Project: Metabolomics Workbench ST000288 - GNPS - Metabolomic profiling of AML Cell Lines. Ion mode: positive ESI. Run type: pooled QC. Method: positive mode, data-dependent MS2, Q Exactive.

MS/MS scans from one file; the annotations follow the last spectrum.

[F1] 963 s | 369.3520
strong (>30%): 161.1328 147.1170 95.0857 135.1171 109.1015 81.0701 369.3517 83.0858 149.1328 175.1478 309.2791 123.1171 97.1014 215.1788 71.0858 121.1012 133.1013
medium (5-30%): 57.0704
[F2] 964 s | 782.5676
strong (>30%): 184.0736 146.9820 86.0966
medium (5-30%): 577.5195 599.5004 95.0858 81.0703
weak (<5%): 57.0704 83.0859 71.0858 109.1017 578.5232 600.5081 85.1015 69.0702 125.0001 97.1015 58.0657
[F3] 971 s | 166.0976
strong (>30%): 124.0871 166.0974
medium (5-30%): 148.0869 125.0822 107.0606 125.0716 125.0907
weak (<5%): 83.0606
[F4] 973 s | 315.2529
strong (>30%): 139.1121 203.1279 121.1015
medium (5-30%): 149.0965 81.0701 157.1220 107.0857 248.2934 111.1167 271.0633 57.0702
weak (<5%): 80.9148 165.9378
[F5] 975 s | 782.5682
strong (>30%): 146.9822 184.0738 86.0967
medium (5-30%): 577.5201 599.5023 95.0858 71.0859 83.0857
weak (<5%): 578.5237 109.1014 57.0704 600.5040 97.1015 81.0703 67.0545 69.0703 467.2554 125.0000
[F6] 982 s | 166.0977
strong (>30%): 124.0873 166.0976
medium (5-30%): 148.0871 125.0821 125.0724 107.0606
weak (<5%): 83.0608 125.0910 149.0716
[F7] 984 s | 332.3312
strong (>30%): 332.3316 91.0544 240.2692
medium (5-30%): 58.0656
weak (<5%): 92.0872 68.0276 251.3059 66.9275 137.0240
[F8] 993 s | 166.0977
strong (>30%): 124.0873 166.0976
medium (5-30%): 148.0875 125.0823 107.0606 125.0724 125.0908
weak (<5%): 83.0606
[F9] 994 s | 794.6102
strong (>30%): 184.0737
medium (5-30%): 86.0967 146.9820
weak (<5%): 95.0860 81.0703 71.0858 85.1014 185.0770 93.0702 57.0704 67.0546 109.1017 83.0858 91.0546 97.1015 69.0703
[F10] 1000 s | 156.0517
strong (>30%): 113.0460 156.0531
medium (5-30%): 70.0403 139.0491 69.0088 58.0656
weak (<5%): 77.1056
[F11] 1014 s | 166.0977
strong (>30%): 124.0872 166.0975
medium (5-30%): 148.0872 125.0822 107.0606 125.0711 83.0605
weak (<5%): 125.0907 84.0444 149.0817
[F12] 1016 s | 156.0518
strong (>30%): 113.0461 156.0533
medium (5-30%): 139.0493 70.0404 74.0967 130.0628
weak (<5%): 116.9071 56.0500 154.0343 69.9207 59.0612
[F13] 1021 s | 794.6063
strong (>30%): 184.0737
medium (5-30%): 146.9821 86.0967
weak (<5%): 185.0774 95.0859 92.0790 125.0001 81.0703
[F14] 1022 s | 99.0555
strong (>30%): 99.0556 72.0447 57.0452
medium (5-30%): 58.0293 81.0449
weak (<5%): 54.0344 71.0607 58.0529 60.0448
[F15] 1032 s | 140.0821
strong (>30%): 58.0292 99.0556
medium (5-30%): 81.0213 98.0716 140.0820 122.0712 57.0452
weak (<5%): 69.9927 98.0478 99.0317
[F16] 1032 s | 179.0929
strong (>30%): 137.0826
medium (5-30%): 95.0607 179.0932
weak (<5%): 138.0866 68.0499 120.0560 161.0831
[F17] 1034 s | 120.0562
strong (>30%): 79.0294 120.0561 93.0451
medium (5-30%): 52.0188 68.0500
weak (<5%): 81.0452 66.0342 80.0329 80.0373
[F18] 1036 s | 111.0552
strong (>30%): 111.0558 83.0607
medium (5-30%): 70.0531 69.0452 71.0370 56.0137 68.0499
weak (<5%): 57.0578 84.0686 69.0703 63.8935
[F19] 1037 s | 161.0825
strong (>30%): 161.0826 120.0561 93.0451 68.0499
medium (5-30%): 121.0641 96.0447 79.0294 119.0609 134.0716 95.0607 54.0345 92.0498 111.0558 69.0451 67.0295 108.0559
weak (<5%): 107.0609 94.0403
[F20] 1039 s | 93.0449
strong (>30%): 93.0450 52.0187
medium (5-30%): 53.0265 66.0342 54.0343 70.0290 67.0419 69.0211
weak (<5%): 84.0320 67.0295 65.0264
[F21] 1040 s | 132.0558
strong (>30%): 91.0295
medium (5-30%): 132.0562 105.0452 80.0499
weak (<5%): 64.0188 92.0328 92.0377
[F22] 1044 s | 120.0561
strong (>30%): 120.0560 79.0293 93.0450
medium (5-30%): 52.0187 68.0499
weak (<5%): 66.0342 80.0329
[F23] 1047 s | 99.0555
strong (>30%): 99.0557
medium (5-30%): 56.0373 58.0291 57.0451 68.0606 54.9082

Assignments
F1 (369.3520): The ion is C27H45+. Estimated probability 1.00.
Fragment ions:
  57.0704 = C4H9+
  71.0858 = C5H11+
  81.0701 = C6H9+
  83.0858 = C6H11+
  95.0857 = C7H11+
  97.1014 = C7H13+
  109.1015 = C8H13+
  121.1012 = C9H13+
  123.1171 = C9H15+
  133.1013 = C10H13+
  135.1171 = C10H15+
  147.1170 = C11H15+
  149.1328 = C11H17+
  161.1328 = C12H17+
  175.1478 = C13H19+
  369.3517 = precursor
F2 (782.5676): The ion is C42H82NNaO8P+.
Fragment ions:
  57.0704 = C4H9+
  71.0858 = C5H11+
  81.0703 = C6H9+
  83.0859 = C6H11+
  86.0966 = C5H12N+
  95.0858 = C7H11+
  146.9820 = C2H5NaO4P+
  599.5004 = C37H68NaO4+
F3 (166.0976): Likely formula C8H11N3O ([M+H]+, ion C8H12N3O+).
Fragment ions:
  83.0606 = C4H7N2+ loss of C4H5NO
  107.0606 = C6H7N2+ loss of C2H5NO
  124.0871 = C6H10N3+ loss of C2H2O
  125.0716 = C6H9N2O+ loss of C2H3N
  148.0869 = C8H10N3+ loss of H2O
  166.0974 = precursor
Chance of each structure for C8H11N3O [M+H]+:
  N-(2,5-dimethylpyrimidin-4-yl)acetamide, CC(=O)Nc1nc(C)ncc1C (in silico), p=0.09
  CC(=O)Nc1cnc(C)nc1C (in silico), p=0.04
  CC(=O)Nc1nc(C)cnc1C (in silico), p=0.04
  other, p=0.83
F4 (315.2529): [M+H]+ of C18H34O4. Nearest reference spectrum Dibutyl sebacate, CCCCOC(=O)CCCCCCCCC(=O)OCCCC; the fit is partial, so an isomer is as likely.
Fragment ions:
  57.0702 = C4H9+
  81.0701 = C6H9+
  107.0857 = C8H11+
  111.1167 = C8H15+
  121.1015 = C9H13+
  139.1121 = C9H15O+
  149.0965 = C10H13O+
  157.1220 = C9H17O2+
  203.1279 = C10H19O4+
F5 (782.5682): The ion is C42H82NNaO8P+.
Fragment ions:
  57.0704 = C4H9+
  71.0859 = C5H11+
  83.0857 = C6H11+
  86.0967 = C5H12N+
  95.0858 = C7H11+
  109.1014 = C8H13+
  146.9822 = C2H5NaO4P+
F6 (166.0977): Likely formula C8H11N3O ([M+H]+, ion C8H12N3O+).
Fragment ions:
  83.0608 = C4H7N2+ loss of C4H5NO
  107.0606 = C6H7N2+ loss of C2H5NO
  124.0873 = C6H10N3+ loss of C2H2O
  148.0871 = C8H10N3+ loss of H2O
  166.0976 = precursor
Chance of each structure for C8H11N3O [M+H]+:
  N-(2,5-dimethylpyrimidin-4-yl)acetamide, CC(=O)Nc1nc(C)ncc1C (in silico), p=0.09
  CC(=O)Nc1cnc(C)nc1C (in silico), p=0.04
  CC(=O)Nc1nc(C)cnc1C (in silico), p=0.04
  other, p=0.83
F7 (332.3312): The ion is C23H42N+.
Fragment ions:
  58.0656 = C3H8N+
  91.0544 = C7H7+
  240.2692 = C16H34N+ loss of C7H8
  332.3316 = precursor
F8 (166.0977): Likely formula C8H11N3O ([M+H]+, ion C8H12N3O+). Estimated probability 0.89.
Fragment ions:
  83.0606 = C4H7N2+ loss of C4H5NO
  107.0606 = C6H7N2+ loss of C2H5NO
  124.0873 = C6H10N3+ loss of C2H2O
  148.0875 = C8H10N3+ loss of H2O
  166.0976 = precursor
Chance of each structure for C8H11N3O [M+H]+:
  N-(2,5-dimethylpyrimidin-4-yl)acetamide, CC(=O)Nc1nc(C)ncc1C (in silico), p=0.09
  CC(=O)Nc1cnc(C)nc1C (in silico), p=0.04
  CC(=O)Nc1nc(C)cnc1C (in silico), p=0.04
  other, p=0.83
F9 (794.6102): Likely formula C46H84NO7P ([M+H]+, ion C46H85NO7P+). Estimated probability 0.93.
Fragment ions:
  71.0858 = C5H11+
  81.0703 = C6H9+
  86.0967 = C5H12N+
  95.0860 = C7H11+
  184.0737 = C5H15NO4P+
F10 (156.0517): Likely formula C4H5N5O2 ([M+H]+, ion C4H6N5O2+). Estimated probability 0.96.
Fragment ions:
  69.0088 = C2HN2O+ loss of C2H5N3O
  156.0531 = precursor
Chance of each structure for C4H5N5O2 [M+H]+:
  2,4-diamino-5-nitroso-1H-pyrimidin-6-one, Nc1nc(N)c(N=O)c(=O)[nH]1, p=0.30
  O=C1NC(=O)N2NC=NC2N1, p=0.10
  other, p=0.60
F11 (166.0977): Likely formula C8H11N3O ([M+H]+, ion C8H12N3O+). Estimated probability 0.89.
Fragment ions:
  83.0605 = C4H7N2+ loss of C4H5NO
  107.0606 = C6H7N2+ loss of C2H5NO
  124.0872 = C6H10N3+ loss of C2H2O
  125.0711 = C6H9N2O+ loss of C2H3N
  148.0872 = C8H10N3+ loss of H2O
  166.0975 = precursor
Chance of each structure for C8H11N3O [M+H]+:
  N-(2,5-dimethylpyrimidin-4-yl)acetamide, CC(=O)Nc1nc(C)ncc1C (in silico), p=0.09
  CC(=O)Nc1cnc(C)nc1C (in silico), p=0.04
  CC(=O)Nc1nc(C)cnc1C (in silico), p=0.04
  other, p=0.83
F12 (156.0518): Likely formula C4H5N5O2 ([M+H]+, ion C4H6N5O2+).
Chance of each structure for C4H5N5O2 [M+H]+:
  2,4-diamino-5-nitroso-1H-pyrimidin-6-one, Nc1nc(N)c(N=O)c(=O)[nH]1, p=0.30
  O=C1NC(=O)N2NC=NC2N1, p=0.10
  other, p=0.60
F13 (794.6063): Likely formula C46H84NO7P ([M+H]+, ion C46H85NO7P+).
Fragment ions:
  86.0967 = C5H12N+
  184.0737 = C5H15NO4P+
F14 (99.0555): The ion is C4H7N2O+.
Fragment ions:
  54.0344 = C3H4N+ loss of CH3NO
  57.0452 = C2H5N2+ loss of C2H2O
  58.0293 = C2H4NO+ loss of C2H3N
  72.0447 = C3H6NO+ loss of HCN
  81.0449 = C4H5N2+ loss of H2O
  99.0556 = precursor
F15 (140.0821): The ion is C6H10N3O+. Estimated probability 0.99.
Fragment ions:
  57.0452 = C2H5N2+ loss of C4H5NO
  58.0292 = C2H4NO+ loss of C4H6N2
  81.0213 = C4H3NO+•
  98.0716 = C4H8N3+ loss of C2H2O
  99.0556 = C4H7N2O+ loss of C2H3N
  122.0712 = C6H8N3+ loss of H2O
  140.0820 = precursor
F16 (179.0929): The ion is C8H11N4O+.
Fragment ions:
  68.0499 = C4H6N+
  95.0607 = C5H7N2+ loss of C3H4N2O
  137.0826 = C6H9N4+ loss of C2H2O
  179.0932 = precursor
F17 (120.0562): The ion is C6H6N3+. Estimated probability 1.00. Co-elutes with F19, which gives this ion as a fragment: possibly formed in the source.
Fragment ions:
  52.0188 = C3H2N+ loss of C3H4N2
  79.0294 = C4H3N2+ loss of C2H3N
  93.0451 = C5H5N2+ loss of HCN
  120.0561 = precursor
F18 (111.0552): The ion is C5H7N2O+. Estimated probability 1.00.
Fragment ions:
  56.0137 = C2H2NO+ loss of C3H5N
  68.0499 = C4H6N+ loss of HNCO
  69.0452 = C3H5N2+ loss of C2H2O
  83.0607 = C4H7N2+ loss of CO
  111.0558 = precursor
F19 (161.0825): The ion is C8H9N4+. Estimated probability 1.00.
Fragment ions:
  54.0345 = C3H4N+
  67.0295 = C3H3N2+ loss of C5H6N2
  68.0499 = C4H6N+ loss of C4H3N3
  69.0451 = C3H5N2+ loss of C5H4N2
  79.0294 = C4H3N2+ loss of C4H6N2
  92.0498 = C6H6N+ loss of C2H3N3
  93.0451 = C5H5N2+ loss of C3H4N2
  94.0403 = C4H4N3+ loss of C4H5N
  95.0607 = C5H7N2+ loss of C3H2N2
  107.0609 = C6H7N2+ loss of C2H2N2
  108.0559 = C5H6N3+ loss of C3H3N
  119.0609 = C7H7N2+ loss of CH2N2
  120.0561 = C6H6N3+ loss of C2H3N
  121.0641 = C6H7N3+•
  134.0716 = C7H8N3+ loss of HCN
  161.0826 = precursor
F20 (93.0449): The ion is C5H5N2+. Estimated probability 0.98.
Fragment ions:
  52.0187 = C3H2N+ loss of C2H3N
  54.0343 = C3H4N+ loss of C2HN
  66.0342 = C4H4N+ loss of HCN
  93.0450 = precursor
F21 (132.0558): The ion is C7H6N3+.
Fragment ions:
  91.0295 = C5H3N2+ loss of C2H3N
  105.0452 = C6H5N2+ loss of HCN
  132.0562 = precursor
F22 (120.0561): The ion is C6H6N3+. Estimated probability 1.00.
Fragment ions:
  52.0187 = C3H2N+ loss of C3H4N2
  66.0342 = C4H4N+ loss of C2H2N2
  79.0293 = C4H3N2+ loss of C2H3N
  93.0450 = C5H5N2+ loss of HCN
  120.0560 = precursor
F23 (99.0555): The ion is C4H7N2O+. Estimated probability 1.00.
Fragment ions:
  57.0451 = C2H5N2+ loss of C2H2O
  58.0291 = C2H4NO+ loss of C2H3N
  99.0557 = precursor
